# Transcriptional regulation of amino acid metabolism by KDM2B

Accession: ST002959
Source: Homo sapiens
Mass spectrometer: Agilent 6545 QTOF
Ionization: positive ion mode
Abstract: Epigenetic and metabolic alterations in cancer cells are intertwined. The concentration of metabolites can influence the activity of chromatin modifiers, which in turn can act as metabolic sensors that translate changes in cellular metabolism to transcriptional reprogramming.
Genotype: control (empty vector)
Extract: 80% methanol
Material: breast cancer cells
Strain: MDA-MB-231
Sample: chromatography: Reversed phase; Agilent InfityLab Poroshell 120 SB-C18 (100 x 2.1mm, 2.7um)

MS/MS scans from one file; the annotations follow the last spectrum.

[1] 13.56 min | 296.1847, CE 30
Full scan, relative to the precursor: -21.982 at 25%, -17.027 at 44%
283.273 : 23, 269.876 : 25,
251.863 : 36, 251.129 : 100 = C14H19O4+ loss of C2H7N,
236.879 : 33, 219.875 : 40,
201.866 : 62, 191.179 : 34,
184.070 : 20, 123.080 : 37 = C8H11O+,
109.101 : 65 = C8H13+, 107.086 : 25 = C8H11+,
97.102 : 37 = C7H13+, 95.086 : 66 = C7H11+,
83.086 : 34 = C6H11+, 73.041 : 23,
71.086 : 25 = C5H11+, 69.071 : 34 = C5H9+,
58.066 : 33 = C3H8N+, 57.071 : 47 = C4H9+
[2] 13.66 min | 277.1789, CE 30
277.182 : 96 = C17H25O3+ precursor, 235.169 : 76,
221.117 : 8 = C13H17O3+ loss of C4H8, 220.902 : 5,
211.000 : 5, 196.989 : 5,
171.138 : 100 = C10H19O2+, 161.097 : 12 = C11H13O+,
149.025 : 8, 119.087 : 7 = C9H11+,
115.076 : 8 = C6H11O2+, 99.045 : 6 = C5H7O2+,
95.086 : 6 = C7H11+, 94.027 : 6,
83.045 : 5, 81.071 : 8 = C6H9+,
57.071 : 34 = C4H9+
[3] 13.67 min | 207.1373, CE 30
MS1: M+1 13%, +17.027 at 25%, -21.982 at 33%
207.138 : 100 = C13H19O2+ precursor, 192.971 : 4,
189.127 : 7, 179.106 : 5,
178.956 : 3, 177.957 : 3,
165.091 : 10 = C10H13O2+ loss of C3H6, 163.111 : 9,
161.969 : 2, 161.097 : 12 = C11H13O+ loss of C2H6O,
151.075 : 21 = C9H11O2+ loss of C4H8, 149.096 : 18 = C10H13O+ loss of C3H6O,
147.081 : 3 = C10H11O+ loss of C3H8O, 146.967 : 4,
145.967 : 3, 143.959 : 3,
135.080 : 12 = C9H11O+ loss of C4H8O, 133.065 : 3 = C9H9O+ loss of C4H10O,
125.097 : 2, 123.080 : 6 = C8H11O+ loss of C5H8O,
121.066 : 5 = C8H9O+ loss of C5H10O, 119.036 : 1,
117.980 : 3, 116.053 : 5,
114.956 : 4, 113.964 : 2,
107.049 : 5 = C7H7O+, 95.049 : 6 = C6H7O+,
85.065 : 10 = C5H9O+, 73.065 : 5 = C4H9O+,
72.938 : 2, 63.991 : 2,
59.050 : 2 = C3H7O+, 58.066 : 2,
57.071 : 39 = C4H9+
[4] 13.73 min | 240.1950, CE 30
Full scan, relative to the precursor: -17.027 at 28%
240.197 : 96 = C14H26NO2+ precursor, 222.192 : 26,
221.191 : 75, 212.202 : 15 = C13H26NO+ loss of CO,
204.176 : 10 = C14H22N+ loss of 2 H2O, 198.222 : 9,
195.173 : 21, 194.191 : 100 = C13H24N+ loss of CH2O2,
187.149 : 8 = C14H19+ loss of 2 H2O + NH3, 180.175 : 14 = C12H22N+ loss of C2H4O2,
177.164 : 48 = C13H21+ loss of CH5NO2, 166.132 : 7,
165.128 : 37 = C11H17O+ loss of C3H9NO, 152.144 : 11 = C10H18N+ loss of C4H8O2,
138.127 : 18 = C9H16N+, 137.133 : 11 = C10H17+,
135.117 : 21 = C10H15+, 124.113 : 11 = C8H14N+,
123.118 : 13 = C9H15+, 121.102 : 48 = C9H13+,
114.092 : 8 = C6H12NO+, 111.118 : 16 = C8H15+,
109.101 : 28 = C8H13+, 107.086 : 13 = C8H11+,
97.101 : 27 = C7H13+, 95.086 : 72 = C7H11+,
93.071 : 10 = C7H9+, 85.102 : 11 = C6H13+,
83.086 : 31 = C6H11+, 81.070 : 36 = C6H9+,
73.041 : 38, 71.087 : 16 = C5H11+,
69.070 : 27 = C5H9+, 67.055 : 15 = C5H7+,
57.071 : 24 = C4H9+, 55.055 : 9 = C4H7+
[5] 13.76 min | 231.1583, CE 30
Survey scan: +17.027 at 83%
214.089 : 16, 213.168 : 7,
212.165 : 33, 208.951 : 7,
198.148 : 7, 188.925 : 21,
181.124 : 9 = C11H17O2+ loss of CH6O2, 177.129 : 11 = C12H17O+ loss of 3 H2O,
174.129 : 23, 171.141 : 8,
170.914 : 9, 163.113 : 17 = C11H15O+ loss of CH8O3,
158.027 : 24, 153.128 : 73 = C10H17O+ loss of C2H6O3,
149.132 : 10 = C11H17+ loss of CH6O4, 145.101 : 12 = C11H13+ loss of CH10O4,
144.998 : 7, 141.001 : 16,
139.111 : 32 = C9H15O+ loss of C3H8O3, 135.117 : 100 = C10H15+ loss of C2H8O4,
121.101 : 16 = C9H13+, 111.118 : 24 = C8H15+,
109.101 : 19 = C8H13+, 107.086 : 16 = C8H11+,
97.065 : 20 = C6H9O+, 95.086 : 27 = C7H11+,
93.071 : 10 = C7H9+, 83.086 : 13 = C6H11+,
81.071 : 18 = C6H9+, 71.050 : 8 = C4H7O+,
69.071 : 34 = C5H9+, 67.055 : 11 = C5H7+,
62.061 : 10, 58.066 : 19,
57.071 : 21 = C4H9+

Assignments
1 (296.1847): Ion formula C16H26NO4+; adduct and structure open.
2 (277.1789): Ion formula C17H25O3+; adduct and structure open. Confidence 0.99.
Ranked candidates for C17H24O3 [M+H]+: (2,6-ditert-butyl-4-formylphenyl) acetate, CC(=O)Oc1c(C(C)(C)C)cc(C=O)cc1C(C)(C)C, p=0.30; 3,5-Di-tert-butyl-4-hydroxycinnamic acid, (E)-, CC(C)(C)c1cc(C=CC(=O)O)cc(C(C)(C)C)c1O, p=0.04; (2,4-ditert-butyl-6-formylphenyl) acetate, CC(=O)Oc1c(C=O)cc(C(C)(C)C)cc1C(C)(C)C, p=0.03; 1-(3,5-ditert-butyl-4-hydroxyphenyl)propane-1,2-dione, CC(=O)C(=O)c1cc(C(C)(C)C)c(O)c(C(C)(C)C)c1, p=0.03; something else, p=0.60
3 (207.1373): Ion C13H19O2+, likely [M+H]+ of C13H18O2; structure open.
4 (240.1950): Ion formula C14H26NO2+; adduct and structure open. This ion alone may not settle the call. Confidence 0.92.
5 (231.1583): Ion C12H23O4+, likely [M+H]+ of C12H22O4; structure open. Confidence 0.99.
Ranked candidates for C12H22O4 [M+H]+: Dodecanedioic acid, O=C(O)CCCCCCCCCCC(=O)O, p=0.28; 11-methoxy-11-oxoundecanoic acid, COC(=O)CCCCCCCCCC(=O)O, p=0.12; something else, p=0.60
